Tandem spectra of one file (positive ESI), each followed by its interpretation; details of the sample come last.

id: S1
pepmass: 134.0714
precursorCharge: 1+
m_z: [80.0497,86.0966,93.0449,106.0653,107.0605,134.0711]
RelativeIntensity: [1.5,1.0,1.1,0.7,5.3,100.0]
Ion C7H8N3+, likely [M+H]+ of C7H7N3; structure open. RT 28 s.
Possible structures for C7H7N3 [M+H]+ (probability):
  6-Aminoindazole, Nc1ccc2cn[nH]c2c1 0.29
  1H-indazol-5-amine, Nc1ccc2[nH]ncc2c1 0.05
  none of these 0.66
Peaks:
  m/z 80.0497 C5H6N+ (C2H2N2 lost)
  m/z 93.0449 C5H5N2+ (C2H3N lost)
  m/z 107.0605 C6H7N2+ (HCN lost)
  m/z 134.0711 C7H8N3+ precursor

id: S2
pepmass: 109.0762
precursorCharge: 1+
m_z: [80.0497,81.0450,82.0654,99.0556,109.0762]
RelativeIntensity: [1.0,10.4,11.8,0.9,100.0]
Ion formula C6H9N2+; adduct and structure open. RT 32 s.
Peaks:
  m/z 80.0497 C5H6N+ (CH3N lost)
  m/z 81.0450 C4H5N2+ (C2H4 lost)
  m/z 82.0654 C5H8N+ (HCN lost)
  m/z 109.0762 C6H9N2+ precursor

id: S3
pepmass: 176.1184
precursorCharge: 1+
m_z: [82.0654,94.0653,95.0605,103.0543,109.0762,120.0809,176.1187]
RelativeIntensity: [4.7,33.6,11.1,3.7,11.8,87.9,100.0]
Ion formula C10H14N3+; adduct and structure open. RT 77 s.
Peaks:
  m/z 82.0654 C5H8N+ (C5H6N2 lost)
  m/z 94.0653 C6H8N+ (C4H6N2 lost)
  m/z 95.0605 C5H7N2+ (C5H7N lost)
  m/z 103.0543 C8H7+ (C2H7N3 lost)
  m/z 109.0762 C6H9N2+ (C4H5N lost)
  m/z 120.0809 C8H10N+ (C2H4N2 lost)
  m/z 176.1187 C10H14N3+ precursor

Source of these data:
Species: Homo sapiens
MS platform: Q Exactive
This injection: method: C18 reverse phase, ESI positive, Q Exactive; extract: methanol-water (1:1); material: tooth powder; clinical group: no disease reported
Project: phase2 1000 teeth
Keywords: Teeth, Stains
